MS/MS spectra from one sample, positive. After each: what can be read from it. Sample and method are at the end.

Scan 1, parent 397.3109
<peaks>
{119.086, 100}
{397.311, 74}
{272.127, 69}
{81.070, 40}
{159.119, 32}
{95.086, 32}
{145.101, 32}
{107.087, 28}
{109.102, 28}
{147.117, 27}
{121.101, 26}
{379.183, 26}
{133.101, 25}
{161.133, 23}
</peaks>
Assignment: The ion is C27H41O2+. Class: Steroids and steroid derivatives. Retention 4.9 min.
Peak assignments: 81.070: C6H9+; 95.086: C7H11+; 107.087: C8H11+; 109.102: C8H13+; 119.086: C9H11+; 121.101: C9H13+; 133.101: C10H13+; 145.101: C11H13+; 147.117: C11H15+; 161.133: C12H17+; 397.311: C27H41O2+ (precursor)

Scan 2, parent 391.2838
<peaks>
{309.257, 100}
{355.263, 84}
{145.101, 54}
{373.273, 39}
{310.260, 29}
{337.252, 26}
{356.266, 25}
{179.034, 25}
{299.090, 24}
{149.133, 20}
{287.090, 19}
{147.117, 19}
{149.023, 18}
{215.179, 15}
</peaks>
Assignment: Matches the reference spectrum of 12-Ketolithocholic acid. Formula C24H38O4, ion [M+H]+, structure CC(CCC(=O)O)C1CCC2C3CCC4CC(O)CCC4(C)C3CC(=O)C12C. Isomers are not excluded. Class: Lipids and lipid-like molecules > Steroids and steroid derivatives. Retention 4.9 min.
Peak assignments: 145.101: C11H13+; 147.117: C11H15+; 149.133: C11H17+; 215.179: C16H23+ (loss of C8H16O4); 309.257: C23H33+ (loss of CH6O4); 337.252: C24H33O+ (loss of 3 H2O); 355.263: C24H35O2+ (loss of 2 H2O); 373.273: C24H37O3+ (loss of H2O)

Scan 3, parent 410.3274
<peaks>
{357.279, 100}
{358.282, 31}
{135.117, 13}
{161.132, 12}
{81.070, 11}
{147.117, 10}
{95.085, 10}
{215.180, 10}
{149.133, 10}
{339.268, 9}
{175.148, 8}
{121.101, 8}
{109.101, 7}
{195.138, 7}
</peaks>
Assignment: Neutral formula C24H40O4 ([M+NH4]+); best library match Deoxycholic acid, SMILES CC(CCC(=O)O)C1CCC2C3CCC4CC(O)CCC4(C)C3CC(O)C12C. The spectrum does not separate it from ChenoDeoxyCholic acid (CC(CCC(=O)O)C1CCC2C3C(O)CC4CC(O)CCC4(C)C3CCC12C). (Steroids and steroid derivatives). Retention 4.9 min.
Peak assignments: 81.070: C6H9+; 95.085: C7H11+; 109.101: C8H13+; 121.101: C9H13+; 135.117: C10H15+; 147.117: C11H15+; 149.133: C11H17+; 161.132: C12H17+; 175.148: C13H19+; 195.138: C12H19O2+; 215.180: C16H23+ (loss of C8H21NO4); 339.268: C24H35O+ (loss of H9NO3); 357.279: C24H37O2+ (loss of 2 H2O + NH3)

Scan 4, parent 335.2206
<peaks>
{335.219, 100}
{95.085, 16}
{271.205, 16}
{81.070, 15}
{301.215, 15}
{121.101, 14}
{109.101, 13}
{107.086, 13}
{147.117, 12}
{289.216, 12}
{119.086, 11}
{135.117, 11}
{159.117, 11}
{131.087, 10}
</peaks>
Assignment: C20H31O4+; most likely C20H30O4 as [M+H]+. No structure assigned. Retention 5.0 min.
Peak assignments: 81.070: C6H9+; 95.085: C7H11+; 107.086: C8H11+; 109.101: C8H13+; 119.086: C9H11+; 121.101: C9H13+; 135.117: C10H15+; 147.117: C11H15+ (loss of C9H16O4); 159.117: C12H15+ (loss of C8H16O4); 271.205: C19H27O+ (loss of CH2O2 + H2O); 289.216: C19H29O2+ (loss of CH2O2); 335.219: C20H31O4+ (precursor)

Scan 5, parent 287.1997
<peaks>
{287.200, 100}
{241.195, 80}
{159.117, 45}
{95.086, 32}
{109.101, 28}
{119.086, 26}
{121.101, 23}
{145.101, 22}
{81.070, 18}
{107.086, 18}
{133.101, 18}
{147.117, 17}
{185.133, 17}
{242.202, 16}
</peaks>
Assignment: The ion is C19H27O2+. Retention 5.0 min.
Peak assignments: 81.070: C6H9+; 95.086: C7H11+ (loss of C12H16O2); 107.086: C8H11+ (loss of C11H16O2); 109.101: C8H13+ (loss of C11H14O2); 119.086: C9H11+ (loss of C10H16O2); 121.101: C9H13+ (loss of C10H14O2); 133.101: C10H13+ (loss of C9H14O2); 145.101: C11H13+ (loss of C8H14O2); 147.117: C11H15+ (loss of C8H12O2); 159.117: C12H15+ (loss of C7H12O2); 185.133: C14H17+ (loss of C5H10O2); 241.195: C18H25+ (loss of CH2O2); 287.200: C19H27O2+ (precursor)

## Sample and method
Species: Mus musculus
MS platform: Q-Exactive
Preparation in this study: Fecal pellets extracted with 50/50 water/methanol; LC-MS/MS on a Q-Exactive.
Time: collection 7
Material: feces
Genotype: LDLR knockout
Treatment: intermittent hypoxia (IHH)
Dose: 6 weeks
Setting: In chamber
Extract: 50/50 water/methanol
Cage: 6
Medium: high-fat diet
Latitude and longitude as deposited: 32.84 N, 117.26 W
Study: Mouse Fecal Metabolites
Keywords: Mouse, Fecal, Feces
Accession: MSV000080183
